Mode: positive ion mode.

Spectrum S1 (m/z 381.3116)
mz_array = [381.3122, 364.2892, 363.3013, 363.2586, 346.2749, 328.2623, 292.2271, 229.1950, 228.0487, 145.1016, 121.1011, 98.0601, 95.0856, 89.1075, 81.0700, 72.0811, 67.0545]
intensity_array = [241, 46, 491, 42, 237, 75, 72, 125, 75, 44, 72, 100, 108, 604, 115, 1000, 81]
Ion C22H41N2O3+, likely [M+H]+ of C22H40N2O3; structure open. Confidence 0.82. Retention 4.1 min.
Candidates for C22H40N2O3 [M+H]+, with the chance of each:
- CCCCCC(O)C=CC1CCC(=O)C1CCCCC(=O)NCCCCN (in silico): 0.11
- other: 0.89
Fragment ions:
- 67.0545 C5H7+
- 72.0811 C4H10N+
- 81.0700 C6H9+
- 89.1075 C4H13N2+
- 95.0856 C7H11+
- 98.0601 C5H8NO+
- 121.1011 C9H13+
- 145.1016 C11H13+
- 292.2271 C18H30NO2+ (loss of C4H11NO)
- 328.2623 C22H34NO+ (loss of 2 H2O + NH3)
- 346.2749 C22H36NO2+ (loss of H2O + NH3)
- 363.3013 C22H39N2O2+ (loss of H2O)
- 381.3122 precursor

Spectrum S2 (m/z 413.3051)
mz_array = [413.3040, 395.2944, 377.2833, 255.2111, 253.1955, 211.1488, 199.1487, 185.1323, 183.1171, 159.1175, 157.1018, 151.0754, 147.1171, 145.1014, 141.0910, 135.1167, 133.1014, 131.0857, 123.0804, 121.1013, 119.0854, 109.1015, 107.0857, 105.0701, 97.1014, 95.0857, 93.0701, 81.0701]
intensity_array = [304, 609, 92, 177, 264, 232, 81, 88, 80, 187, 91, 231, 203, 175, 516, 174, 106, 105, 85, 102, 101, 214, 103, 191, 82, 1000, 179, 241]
Composition C27H41O3+; not identified further. Confidence 1.00. Retention 4.1 min.
Fragment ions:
- 81.0701 C6H9+
- 93.0701 C7H9+
- 95.0857 C7H11+
- 97.1014 C7H13+
- 105.0701 C8H9+
- 107.0857 C8H11+
- 109.1015 C8H13+
- 119.0854 C9H11+
- 121.1013 C9H13+
- 123.0804 C8H11O+
- 131.0857 C10H11+
- 133.1014 C10H13+
- 135.1167 C10H15+
- 141.0910 C8H13O2+
- 145.1014 C11H13+
- 147.1171 C11H15+
- 151.0754 C9H11O2+
- 157.1018 C12H13+
- 159.1175 C12H15+
- 183.1171 C14H15+
- 185.1323 C14H17+
- 199.1487 C15H19+
- 211.1488 C16H19+
- 253.1955 C19H25+
- 255.2111 C19H27+
- 377.2833 C27H37O+ (loss of 2 H2O)
- 395.2944 C27H39O2+ (loss of H2O)
- 413.3040 precursor

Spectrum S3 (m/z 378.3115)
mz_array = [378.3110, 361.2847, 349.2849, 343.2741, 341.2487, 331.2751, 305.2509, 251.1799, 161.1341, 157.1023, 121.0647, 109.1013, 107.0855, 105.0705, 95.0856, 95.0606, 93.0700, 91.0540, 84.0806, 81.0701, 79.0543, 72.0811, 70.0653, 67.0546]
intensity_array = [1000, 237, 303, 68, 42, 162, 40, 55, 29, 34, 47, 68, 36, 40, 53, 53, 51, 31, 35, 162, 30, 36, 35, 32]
Formula C22H39N3O2 ([M+H]+), rings plus double bonds: 5. No structure assigned. Retention 4.1 min.
Fragment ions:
- 67.0546 C5H7+
- 70.0653 C4H8N+
- 72.0811 C4H10N+
- 79.0543 C6H7+
- 81.0701 C6H9+
- 84.0806 C5H10N+
- 91.0540 C7H7+
- 93.0700 C7H9+
- 95.0606 C5H7N2+
- 95.0856 C7H11+
- 105.0705 C8H9+
- 107.0855 C8H11+
- 109.1013 C8H13+
- 121.0647 C8H9O+
- 157.1023 C12H13+
- 331.2751 C21H35N2O+ (loss of CH5NO)
- 343.2741 C22H35N2O+ (loss of H2O + NH3)
- 349.2849 C21H37N2O2+ (loss of CH3N)
- 361.2847 C22H37N2O2+ (loss of NH3)
- 378.3110 precursor

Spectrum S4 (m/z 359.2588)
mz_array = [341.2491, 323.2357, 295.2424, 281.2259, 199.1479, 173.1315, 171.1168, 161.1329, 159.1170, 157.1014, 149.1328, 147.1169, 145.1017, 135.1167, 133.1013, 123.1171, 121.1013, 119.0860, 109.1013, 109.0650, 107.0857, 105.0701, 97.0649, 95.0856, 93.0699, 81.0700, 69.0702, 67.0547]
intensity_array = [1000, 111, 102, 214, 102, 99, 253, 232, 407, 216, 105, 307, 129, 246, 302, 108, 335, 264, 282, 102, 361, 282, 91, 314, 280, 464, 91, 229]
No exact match. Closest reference: Deoxycholic acid, CC(CCC(=O)O)C1CCC2C3CCC4CC(O)CCC4(C)C3CC(O)C12C ([M+H-H2O]+ 375.2894), shifted by -16.0313 (-CH4). That gives C23H35O3+. The scaffold is a hypothesis. Retention 4.1 min.
Fragment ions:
- 67.0547 C5H7+
- 69.0702 C5H9+
- 81.0700 C6H9+
- 93.0699 C7H9+
- 95.0856 C7H11+
- 105.0701 C8H9+
- 107.0857 C8H11+
- 109.1013 C8H13+
- 119.0860 C9H11+
- 121.1013 C9H13+
- 123.1171 C9H15+
- 133.1013 C10H13+
- 135.1167 C10H15+
- 145.1017 C11H13+
- 147.1169 C11H15+
- 149.1328 C11H17+
- 157.1014 C12H13+
- 159.1170 C12H15+
- 161.1329 C12H17+
- 171.1168 C13H15+
- 199.1479 C15H19+
- 295.2424 C22H31+ (loss of CH2O2 + H2O)
- 323.2357 C23H31O+ (loss of 2 H2O)
- 341.2491 C23H33O2+ (loss of H2O)

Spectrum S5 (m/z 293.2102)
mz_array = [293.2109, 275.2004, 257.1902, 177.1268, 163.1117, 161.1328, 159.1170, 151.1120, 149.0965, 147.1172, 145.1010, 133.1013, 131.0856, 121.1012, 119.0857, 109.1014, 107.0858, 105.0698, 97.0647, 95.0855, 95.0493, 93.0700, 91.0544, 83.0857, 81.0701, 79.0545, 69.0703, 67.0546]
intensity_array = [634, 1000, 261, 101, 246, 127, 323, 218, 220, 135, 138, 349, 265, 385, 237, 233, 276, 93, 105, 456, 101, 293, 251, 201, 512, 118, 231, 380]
Composition C18H29O3+; not identified further. Confidence 1.00. Retention 4.2 min.
Fragment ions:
- 67.0546 C5H7+
- 69.0703 C5H9+
- 79.0545 C6H7+
- 81.0701 C6H9+
- 83.0857 C6H11+
- 91.0544 C7H7+
- 93.0700 C7H9+
- 95.0493 C6H7O+
- 95.0855 C7H11+
- 97.0647 C6H9O+
- 105.0698 C8H9+
- 107.0858 C8H11+
- 109.1014 C8H13+
- 119.0857 C9H11+
- 121.1012 C9H13+
- 131.0856 C10H11+
- 133.1013 C10H13+
- 145.1010 C11H13+
- 147.1172 C11H15+
- 149.0965 C10H13O+
- 151.1120 C10H15O+
- 159.1170 C12H15+
- 161.1328 C12H17+
- 163.1117 C11H15O+
- 177.1268 C12H17O+
- 257.1902 C18H25O+ (loss of 2 H2O)
- 275.2004 C18H27O2+ (loss of H2O)
- 293.2109 precursor

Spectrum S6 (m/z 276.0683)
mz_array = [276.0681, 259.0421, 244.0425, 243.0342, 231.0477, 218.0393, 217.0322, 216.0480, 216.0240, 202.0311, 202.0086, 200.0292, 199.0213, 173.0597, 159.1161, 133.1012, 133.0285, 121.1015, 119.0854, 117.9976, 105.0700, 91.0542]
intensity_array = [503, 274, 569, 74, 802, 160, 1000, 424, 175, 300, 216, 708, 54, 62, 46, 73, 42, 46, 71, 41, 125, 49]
Composition C14H14NO3S+; not identified further. Confidence 0.90. Retention 4.2 min.
Fragment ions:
- 91.0542 C7H7+
- 105.0700 C8H9+
- 119.0854 C9H11+
- 133.0285 C8H5O2+
- 173.0597 C11H9O2+
- 199.0213 C12H7OS+ (loss of C2H7NO2)
- 200.0292 C12H8OS+•
- 202.0086 C11H6O2S+•
- 216.0240 C12H8O2S+•
- 216.0480 C12H10NOS+ (loss of C2H4O2)
- 217.0322 C12H9O2S+ (loss of C2H5NO)
- 218.0393 C12H10O2S+•
- 231.0477 C13H11O2S+ (loss of CH3NO)
- 244.0425 C13H10NO2S+ (loss of CH4O)
- 259.0421 C14H11O3S+ (loss of NH3)
- 276.0681 precursor

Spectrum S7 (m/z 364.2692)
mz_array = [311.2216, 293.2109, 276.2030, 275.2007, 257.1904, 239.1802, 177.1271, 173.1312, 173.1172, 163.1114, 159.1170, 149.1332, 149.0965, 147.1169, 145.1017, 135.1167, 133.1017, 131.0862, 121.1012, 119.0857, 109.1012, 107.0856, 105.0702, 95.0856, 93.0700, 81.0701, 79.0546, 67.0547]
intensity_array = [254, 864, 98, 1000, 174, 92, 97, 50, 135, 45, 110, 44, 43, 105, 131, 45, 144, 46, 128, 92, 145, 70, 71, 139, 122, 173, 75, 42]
Ion C18H38NO6+, likely [M+NH4]+ of C18H34O6; structure open. Confidence 0.97. Retention 4.2 min.
Candidates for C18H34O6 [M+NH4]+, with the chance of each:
- Phloionic acid, O=C(O)CCCCCCCC(O)C(O)CCCCCCCC(=O)O: 0.46
- other: 0.54
Fragment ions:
- 67.0547 C5H7+
- 79.0546 C6H7+
- 81.0701 C6H9+
- 93.0700 C7H9+
- 95.0856 C7H11+
- 105.0702 C8H9+
- 107.0856 C8H11+
- 109.1012 C8H13+
- 119.0857 C9H11+
- 121.1012 C9H13+
- 131.0862 C10H11+
- 133.1017 C10H13+
- 135.1167 C10H15+
- 145.1017 C11H13+
- 147.1169 C11H15+
- 149.0965 C10H13O+
- 149.1332 C11H17+
- 159.1170 C12H15+
- 163.1114 C11H15O+
- 173.1172 C9H17O3+
- 177.1271 C12H17O+
- 275.2007 C18H27O2+ (loss of H11NO4)
- 293.2109 C18H29O3+ (loss of H9NO3)
- 311.2216 C18H31O4+ (loss of 2 H2O + NH3)

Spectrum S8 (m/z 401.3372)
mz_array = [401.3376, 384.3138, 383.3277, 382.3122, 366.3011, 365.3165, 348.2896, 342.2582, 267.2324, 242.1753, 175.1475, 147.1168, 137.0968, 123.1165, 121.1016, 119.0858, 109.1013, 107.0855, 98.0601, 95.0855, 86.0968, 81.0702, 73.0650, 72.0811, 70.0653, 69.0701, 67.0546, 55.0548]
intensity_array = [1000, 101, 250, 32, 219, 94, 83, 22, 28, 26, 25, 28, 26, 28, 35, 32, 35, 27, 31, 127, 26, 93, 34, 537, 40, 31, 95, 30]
Ion C22H45N2O4+, likely [M+H]+ of C22H44N2O4; structure open. Confidence 0.96. Retention 4.2 min.
Fragment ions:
- 55.0548 C4H7+
- 67.0546 C5H7+
- 69.0701 C5H9+
- 70.0653 C4H8N+
- 72.0811 C4H10N+
- 73.0650 C4H9O+
- 81.0702 C6H9+
- 86.0968 C5H12N+
- 95.0855 C7H11+
- 98.0601 C5H8NO+
- 107.0855 C8H11+
- 109.1013 C8H13+
- 119.0858 C9H11+
- 121.1016 C9H13+
- 123.1165 C9H15+
- 137.0968 C9H13O+
- 147.1168 C11H15+
- 175.1475 C13H19+
- 242.1753 C13H24NO3+
- 267.2324 C17H31O2+
- 348.2896 C22H38NO2+ (loss of 2 H2O + NH3)
- 365.3165 C22H41N2O2+ (loss of 2 H2O)
- 366.3011 C22H40NO3+ (loss of H2O + NH3)
- 383.3277 C22H43N2O3+ (loss of H2O)
- 401.3376 precursor

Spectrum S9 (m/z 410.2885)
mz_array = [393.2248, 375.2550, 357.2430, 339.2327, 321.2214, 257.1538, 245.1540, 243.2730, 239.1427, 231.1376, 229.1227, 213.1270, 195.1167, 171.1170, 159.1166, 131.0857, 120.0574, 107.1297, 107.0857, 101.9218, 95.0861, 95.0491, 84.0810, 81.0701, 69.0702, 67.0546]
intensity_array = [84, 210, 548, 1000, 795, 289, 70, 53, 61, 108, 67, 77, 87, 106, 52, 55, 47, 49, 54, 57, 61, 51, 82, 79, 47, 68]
Ion C23H40NO5+, likely [M+NH4]+ of C23H36O5; structure open. Confidence 0.94. Retention 4.2 min.
Candidates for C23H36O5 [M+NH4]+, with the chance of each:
- CC(CC(=O)O)C1CCC2C3C(=O)CC4CC(O)CCC4(C)C3CC(O)C12C: 0.48
- CC12CCC(O)CC1CC(=O)C1C2CC(O)C2(C)C(CCCC(=O)O)CCC12: 0.05
- CC(CCC(=O)O)C1CCC2C3C(O)CC4CC(O)CCC4(C)C3CC3OC312: 0.04
- other: 0.43
Fragment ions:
- 67.0546 C5H7+
- 69.0702 C5H9+
- 81.0701 C6H9+
- 95.0491 C6H7O+
- 95.0861 C7H11+
- 107.0857 C8H11+
- 131.0857 C10H11+
- 159.1166 C12H15+
- 171.1170 C13H15+
- 195.1167 C15H15+
- 213.1270 C15H17O+
- 321.2214 C23H29O+ (loss of H11NO4)
- 339.2327 C23H31O2+ (loss of H9NO3)
- 357.2430 C23H33O3+ (loss of 2 H2O + NH3)
- 375.2550 C23H35O4+ (loss of H2O + NH3)

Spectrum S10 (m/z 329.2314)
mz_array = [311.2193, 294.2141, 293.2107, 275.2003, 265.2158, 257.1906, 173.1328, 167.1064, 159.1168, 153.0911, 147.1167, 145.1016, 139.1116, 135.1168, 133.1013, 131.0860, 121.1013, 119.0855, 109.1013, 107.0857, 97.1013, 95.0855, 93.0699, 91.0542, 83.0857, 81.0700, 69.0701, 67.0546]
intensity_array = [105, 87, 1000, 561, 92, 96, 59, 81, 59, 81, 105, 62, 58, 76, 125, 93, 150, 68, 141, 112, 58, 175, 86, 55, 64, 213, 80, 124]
Composition C18H33O5+; not identified further. Class: Fatty Acyls. Confidence 1.00. Retention 4.3 min.
Fragment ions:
- 67.0546 C5H7+
- 69.0701 C5H9+
- 81.0700 C6H9+
- 83.0857 C6H11+
- 91.0542 C7H7+
- 93.0699 C7H9+
- 95.0855 C7H11+
- 97.1013 C7H13+
- 107.0857 C8H11+
- 109.1013 C8H13+
- 119.0855 C9H11+
- 121.1013 C9H13+
- 131.0860 C10H11+
- 133.1013 C10H13+
- 135.1168 C10H15+
- 139.1116 C9H15O+
- 145.1016 C11H13+
- 147.1167 C11H15+
- 153.0911 C9H13O2+
- 159.1168 C12H15+
- 167.1064 C10H15O2+
- 173.1328 C13H17+
- 257.1906 C18H25O+ (loss of H8O4)
- 265.2158 C17H29O2+ (loss of CH2O2 + H2O)
- 275.2003 C18H27O2+ (loss of 3 H2O)
- 293.2107 C18H29O3+ (loss of 2 H2O)

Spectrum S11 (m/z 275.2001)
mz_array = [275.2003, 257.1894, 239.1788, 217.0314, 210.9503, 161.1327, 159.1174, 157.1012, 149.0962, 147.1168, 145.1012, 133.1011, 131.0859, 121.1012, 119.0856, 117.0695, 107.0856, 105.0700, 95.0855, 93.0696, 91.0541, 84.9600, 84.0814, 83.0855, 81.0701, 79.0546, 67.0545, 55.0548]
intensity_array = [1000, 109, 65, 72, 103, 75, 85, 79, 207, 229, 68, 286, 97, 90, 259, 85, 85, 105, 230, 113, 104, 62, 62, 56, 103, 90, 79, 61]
Formula only (level 4): ion C18H27O2+; adduct uncertain. May be an in-source fragment of S10. Retention 4.3 min.
Fragment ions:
- 55.0548 C4H7+
- 67.0545 C5H7+
- 79.0546 C6H7+
- 81.0701 C6H9+
- 83.0855 C6H11+
- 91.0541 C7H7+
- 93.0696 C7H9+
- 95.0855 C7H11+
- 105.0700 C8H9+
- 107.0856 C8H11+
- 117.0695 C9H9+
- 119.0856 C9H11+
- 121.1012 C9H13+
- 131.0859 C10H11+
- 133.1011 C10H13+
- 145.1012 C11H13+
- 147.1168 C11H15+
- 149.0962 C10H13O+
- 157.1012 C12H13+
- 159.1174 C12H15+
- 161.1327 C12H17+
- 239.1788 C18H23+ (loss of 2 H2O)
- 257.1894 C18H25O+ (loss of H2O)
- 275.2003 precursor

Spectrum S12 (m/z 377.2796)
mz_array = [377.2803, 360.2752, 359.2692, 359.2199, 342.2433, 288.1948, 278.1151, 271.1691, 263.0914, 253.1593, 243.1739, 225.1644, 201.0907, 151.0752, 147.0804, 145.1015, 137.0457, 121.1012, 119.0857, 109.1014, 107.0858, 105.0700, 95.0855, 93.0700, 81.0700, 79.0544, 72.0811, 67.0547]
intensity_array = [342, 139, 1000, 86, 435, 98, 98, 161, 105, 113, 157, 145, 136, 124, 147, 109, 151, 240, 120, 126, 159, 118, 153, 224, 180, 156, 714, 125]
Ion C22H37N2O3+, likely [M+H]+ of C22H36N2O3; structure open. Confidence 0.93. Retention 4.3 min.
Fragment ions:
- 67.0547 C5H7+
- 72.0811 C4H10N+
- 79.0544 C6H7+
- 81.0700 C6H9+
- 93.0700 C7H9+
- 95.0855 C7H11+
- 105.0700 C8H9+
- 107.0858 C8H11+
- 109.1014 C8H13+
- 119.0857 C9H11+
- 121.1012 C9H13+
- 145.1015 C11H13+
- 147.0804 C10H11O+
- 151.0752 C9H11O2+
- 201.0907 C13H13O2+
- 243.1739 C17H23O+
- 288.1948 C18H26NO2+ (loss of C4H11NO)
- 342.2433 C22H32NO2+ (loss of H2O + NH3)
- 359.2692 C22H35N2O2+ (loss of H2O)
- 377.2803 precursor

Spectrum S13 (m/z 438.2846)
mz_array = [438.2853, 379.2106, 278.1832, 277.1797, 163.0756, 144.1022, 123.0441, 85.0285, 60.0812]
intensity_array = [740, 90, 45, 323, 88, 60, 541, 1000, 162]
Lipid: CAR 17:4;O2 (C24H39NO6, [M+H]+). Retention 4.3 min.
Fragment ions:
- 60.0812 C3H10N+
- 85.0285 C4H5O2+
- 123.0441 C7H7O2+
- 144.1022 C7H14NO2+
- 163.0756 C10H11O2+
- 277.1797 C17H25O3+
- 379.2106 C21H31O6+ (loss of C3H9N)
- 438.2853 precursor

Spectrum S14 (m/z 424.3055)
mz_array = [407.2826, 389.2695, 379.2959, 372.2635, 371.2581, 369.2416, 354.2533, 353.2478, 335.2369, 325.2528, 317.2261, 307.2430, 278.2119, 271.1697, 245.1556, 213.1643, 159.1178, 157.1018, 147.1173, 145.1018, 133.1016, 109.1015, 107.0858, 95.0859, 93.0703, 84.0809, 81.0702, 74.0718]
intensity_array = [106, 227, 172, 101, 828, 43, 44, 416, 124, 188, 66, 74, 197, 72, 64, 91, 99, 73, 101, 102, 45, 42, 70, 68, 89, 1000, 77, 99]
Composition C24H42NO5+; not identified further. Confidence 1.00. Retention 4.3 min.
Fragment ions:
- 81.0702 C6H9+
- 93.0703 C7H9+
- 95.0859 C7H11+
- 107.0858 C8H11+
- 109.1015 C8H13+
- 133.1016 C10H13+
- 145.1018 C11H13+
- 147.1173 C11H15+
- 157.1018 C12H13+
- 159.1178 C12H15+
- 213.1643 C16H21+
- 278.2119 C17H28NO2+
- 307.2430 C23H31+
- 325.2528 C23H33O+ (loss of CH9NO4)
- 335.2369 C24H31O+ (loss of H11NO4)
- 353.2478 C24H33O2+ (loss of H9NO3)
- 371.2581 C24H35O3+ (loss of 2 H2O + NH3)
- 389.2695 C24H37O4+ (loss of H2O + NH3)

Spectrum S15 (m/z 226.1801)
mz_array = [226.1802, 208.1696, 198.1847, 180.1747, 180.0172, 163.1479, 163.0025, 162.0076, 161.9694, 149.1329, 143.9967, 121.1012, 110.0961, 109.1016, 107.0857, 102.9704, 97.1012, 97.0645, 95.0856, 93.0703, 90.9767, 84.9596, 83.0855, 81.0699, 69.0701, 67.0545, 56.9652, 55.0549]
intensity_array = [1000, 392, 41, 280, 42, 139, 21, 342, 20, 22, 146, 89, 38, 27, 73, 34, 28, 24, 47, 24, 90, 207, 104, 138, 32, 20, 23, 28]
Composition C13H24NO2+; not identified further. Confidence 1.00. Retention 4.3 min.
Fragment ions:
- 55.0549 C4H7+
- 67.0545 C5H7+
- 69.0701 C5H9+
- 81.0699 C6H9+
- 83.0855 C6H11+
- 93.0703 C7H9+
- 95.0856 C7H11+
- 97.0645 C6H9O+
- 97.1012 C7H13+
- 107.0857 C8H11+
- 109.1016 C8H13+
- 110.0961 C7H12N+
- 121.1012 C9H13+
- 149.1329 C11H17+ (loss of C2H7NO2)
- 163.1479 C12H19+ (loss of CH5NO2)
- 180.1747 C12H22N+ (loss of CH2O2)
- 198.1847 C12H24NO+ (loss of CO)
- 208.1696 C13H22NO+ (loss of H2O)
- 226.1802 precursor

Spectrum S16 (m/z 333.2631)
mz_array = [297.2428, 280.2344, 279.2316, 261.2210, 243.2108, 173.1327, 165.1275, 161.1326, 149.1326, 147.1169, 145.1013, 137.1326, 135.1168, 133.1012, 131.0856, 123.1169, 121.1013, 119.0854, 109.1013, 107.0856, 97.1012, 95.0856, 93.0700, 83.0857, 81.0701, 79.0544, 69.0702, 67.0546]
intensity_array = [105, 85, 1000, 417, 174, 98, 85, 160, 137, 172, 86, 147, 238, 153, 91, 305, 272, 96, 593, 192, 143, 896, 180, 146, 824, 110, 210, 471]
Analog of 13,14-dihydro Prostaglandin F1-alpha (CCCCCC(O)CCC1C(O)CC(O)C1CCCCCCC(=O)O); mass difference -26.0157, -C2H2. Formula C18H36O5, [M+H]+. Most simply C2H2 fewer, position undetermined. The formula is firmer than the structure. Retention 4.3 min.
Fragment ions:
- 67.0546 C5H7+
- 69.0702 C5H9+
- 79.0544 C6H7+
- 81.0701 C6H9+
- 83.0857 C6H11+
- 93.0700 C7H9+
- 95.0856 C7H11+
- 97.1012 C7H13+
- 107.0856 C8H11+
- 109.1013 C8H13+
- 119.0854 C9H11+
- 121.1013 C9H13+
- 123.1169 C9H15+
- 131.0856 C10H11+
- 133.1012 C10H13+
- 135.1168 C10H15+
- 137.1326 C10H17+
- 145.1013 C11H13+
- 147.1169 C11H15+
- 149.1326 C11H17+
- 161.1326 C12H17+
- 173.1327 C13H17+
- 243.2108 C18H27+ (loss of H10O5)
- 261.2210 C18H29O+ (loss of H8O4)
- 279.2316 C18H31O2+ (loss of 3 H2O)
- 297.2428 C18H33O3+ (loss of 2 H2O)

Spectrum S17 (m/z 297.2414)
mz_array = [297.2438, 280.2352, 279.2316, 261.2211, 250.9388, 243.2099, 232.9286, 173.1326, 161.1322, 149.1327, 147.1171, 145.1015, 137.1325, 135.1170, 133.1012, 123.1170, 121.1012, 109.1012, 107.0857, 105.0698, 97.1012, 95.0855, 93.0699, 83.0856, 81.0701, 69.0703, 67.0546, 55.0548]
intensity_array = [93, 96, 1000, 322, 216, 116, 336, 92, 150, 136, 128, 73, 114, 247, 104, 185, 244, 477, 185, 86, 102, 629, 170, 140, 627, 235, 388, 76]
Composition C18H33O3+; not identified further. Confidence 1.00. Retention 4.3 min.
Fragment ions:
- 55.0548 C4H7+
- 67.0546 C5H7+
- 69.0703 C5H9+
- 81.0701 C6H9+
- 83.0856 C6H11+
- 93.0699 C7H9+
- 95.0855 C7H11+
- 97.1012 C7H13+
- 105.0698 C8H9+
- 107.0857 C8H11+
- 109.1012 C8H13+
- 121.1012 C9H13+
- 123.1170 C9H15+
- 133.1012 C10H13+
- 135.1170 C10H15+
- 137.1325 C10H17+
- 145.1015 C11H13+
- 147.1171 C11H15+
- 149.1327 C11H17+
- 161.1322 C12H17+
- 243.2099 C18H27+ (loss of 3 H2O)
- 261.2211 C18H29O+ (loss of 2 H2O)
- 279.2316 C18H31O2+ (loss of H2O)
- 297.2438 precursor

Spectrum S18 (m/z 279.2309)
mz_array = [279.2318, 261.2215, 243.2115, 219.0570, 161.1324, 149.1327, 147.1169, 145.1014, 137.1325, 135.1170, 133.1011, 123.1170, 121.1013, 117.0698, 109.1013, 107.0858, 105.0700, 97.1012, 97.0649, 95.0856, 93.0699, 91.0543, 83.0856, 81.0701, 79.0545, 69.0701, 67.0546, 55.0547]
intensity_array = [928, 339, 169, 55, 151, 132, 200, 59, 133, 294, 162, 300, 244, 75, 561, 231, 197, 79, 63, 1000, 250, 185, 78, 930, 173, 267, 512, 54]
Composition C18H31O2+; not identified further. Confidence 1.00. Retention 4.3 min.
Fragment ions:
- 55.0547 C4H7+
- 67.0546 C5H7+
- 69.0701 C5H9+
- 79.0545 C6H7+
- 81.0701 C6H9+
- 83.0856 C6H11+
- 91.0543 C7H7+
- 93.0699 C7H9+
- 95.0856 C7H11+
- 97.0649 C6H9O+
- 97.1012 C7H13+
- 105.0700 C8H9+
- 107.0858 C8H11+
- 109.1013 C8H13+
- 117.0698 C9H9+
- 121.1013 C9H13+
- 123.1170 C9H15+
- 133.1011 C10H13+
- 135.1170 C10H15+
- 137.1325 C10H17+
- 145.1014 C11H13+
- 147.1169 C11H15+
- 149.1327 C11H17+
- 161.1324 C12H17+
- 243.2115 C18H27+ (loss of 2 H2O)
- 261.2215 C18H29O+ (loss of H2O)
- 279.2318 precursor

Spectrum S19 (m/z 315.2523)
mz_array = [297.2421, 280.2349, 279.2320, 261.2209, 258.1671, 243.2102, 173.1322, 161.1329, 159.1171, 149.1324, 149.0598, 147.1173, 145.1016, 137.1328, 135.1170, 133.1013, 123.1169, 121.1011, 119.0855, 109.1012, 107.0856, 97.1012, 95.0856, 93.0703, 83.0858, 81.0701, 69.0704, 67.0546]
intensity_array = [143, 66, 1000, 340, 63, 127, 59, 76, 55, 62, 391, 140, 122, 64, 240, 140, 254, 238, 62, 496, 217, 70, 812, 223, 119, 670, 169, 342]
Ion C18H35O4+, likely [M+H]+ of C18H34O4; structure open. Confidence 0.80. Retention 4.3 min.
Candidates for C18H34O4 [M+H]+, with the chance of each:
- 18-hydroxy-(9,10)-epoxy-octadecanoate, O=C(O)CCCCCCCC1OC1CCCCCCCCO: 0.10
- other: 0.90
Fragment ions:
- 67.0546 C5H7+
- 69.0704 C5H9+
- 81.0701 C6H9+
- 83.0858 C6H11+
- 93.0703 C7H9+
- 95.0856 C7H11+
- 97.1012 C7H13+
- 107.0856 C8H11+
- 109.1012 C8H13+
- 119.0855 C9H11+
- 121.1011 C9H13+
- 123.1169 C9H15+
- 133.1013 C10H13+
- 135.1170 C10H15+
- 137.1328 C10H17+
- 145.1016 C11H13+
- 147.1173 C11H15+
- 149.1324 C11H17+
- 159.1171 C12H15+
- 161.1329 C12H17+
- 173.1322 C13H17+
- 243.2102 C18H27+ (loss of H8O4)
- 261.2209 C18H29O+ (loss of 3 H2O)
- 279.2320 C18H31O2+ (loss of 2 H2O)
- 297.2421 C18H33O3+ (loss of H2O)

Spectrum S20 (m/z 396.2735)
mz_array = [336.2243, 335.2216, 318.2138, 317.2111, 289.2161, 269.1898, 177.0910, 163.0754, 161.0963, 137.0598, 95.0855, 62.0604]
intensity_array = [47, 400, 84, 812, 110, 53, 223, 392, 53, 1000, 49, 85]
Composition C22H38NO5+; not identified further. Confidence 0.92. Retention 4.4 min.
Fragment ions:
- 62.0604 C2H8NO+
- 95.0855 C7H11+
- 137.0598 C8H9O2+
- 161.0963 C11H13O+
- 163.0754 C10H11O2+
- 177.0910 C11H13O2+
- 269.1898 C19H25O+
- 289.2161 C19H29O2+
- 317.2111 C20H29O3+ (loss of C2H9NO2)
- 335.2216 C20H31O4+ (loss of C2H7NO)

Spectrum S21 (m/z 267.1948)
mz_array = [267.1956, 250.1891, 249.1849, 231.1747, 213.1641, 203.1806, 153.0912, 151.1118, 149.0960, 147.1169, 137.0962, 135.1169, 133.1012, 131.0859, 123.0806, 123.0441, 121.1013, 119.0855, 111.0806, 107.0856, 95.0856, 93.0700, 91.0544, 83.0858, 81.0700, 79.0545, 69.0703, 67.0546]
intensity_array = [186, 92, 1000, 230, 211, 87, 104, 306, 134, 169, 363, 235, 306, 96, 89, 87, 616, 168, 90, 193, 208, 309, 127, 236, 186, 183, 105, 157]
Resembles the [M+H-2H2O]+ spectrum of FA 18:2;O3 (m/z 293.2111); the precursor differs by -C2H2. That gives C16H27O3+. The scaffold is a hypothesis. Retention 4.4 min.
Fragment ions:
- 67.0546 C5H7+
- 69.0703 C5H9+
- 79.0545 C6H7+
- 81.0700 C6H9+
- 83.0858 C6H11+
- 91.0544 C7H7+
- 93.0700 C7H9+
- 95.0856 C7H11+
- 107.0856 C8H11+
- 111.0806 C7H11O+
- 119.0855 C9H11+
- 121.1013 C9H13+
- 123.0806 C8H11O+
- 131.0859 C10H11+
- 133.1012 C10H13+
- 135.1169 C10H15+
- 137.0962 C9H13O+
- 147.1169 C11H15+
- 149.0960 C10H13O+
- 151.1118 C10H15O+
- 213.1641 C16H21+ (loss of 3 H2O)
- 231.1747 C16H23O+ (loss of 2 H2O)
- 249.1849 C16H25O2+ (loss of H2O)
- 267.1956 precursor

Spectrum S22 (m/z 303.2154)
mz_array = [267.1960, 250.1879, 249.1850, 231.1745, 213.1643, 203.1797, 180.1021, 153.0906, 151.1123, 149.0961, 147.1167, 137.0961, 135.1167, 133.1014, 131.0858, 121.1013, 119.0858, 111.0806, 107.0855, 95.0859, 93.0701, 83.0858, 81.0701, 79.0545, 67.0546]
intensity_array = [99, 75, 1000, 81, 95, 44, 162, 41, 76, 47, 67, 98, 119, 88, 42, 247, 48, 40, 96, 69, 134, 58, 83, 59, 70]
Ion C16H31O5+, likely [M+H]+ of C16H30O5; structure open. Class: Fatty Acyls. Confidence 0.99. Retention 4.4 min.
Fragment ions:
- 67.0546 C5H7+
- 79.0545 C6H7+
- 81.0701 C6H9+
- 83.0858 C6H11+
- 93.0701 C7H9+
- 95.0859 C7H11+
- 107.0855 C8H11+
- 111.0806 C7H11O+
- 119.0858 C9H11+
- 121.1013 C9H13+
- 131.0858 C10H11+
- 133.1014 C10H13+
- 135.1167 C10H15+
- 137.0961 C9H13O+
- 147.1167 C11H15+
- 149.0961 C10H13O+
- 151.1123 C10H15O+
- 153.0906 C9H13O2+
- 203.1797 C15H23+
- 213.1643 C16H21+ (loss of H10O5)
- 231.1745 C16H23O+ (loss of H8O4)
- 249.1850 C16H25O2+ (loss of 3 H2O)
- 267.1960 C16H27O3+ (loss of 2 H2O)
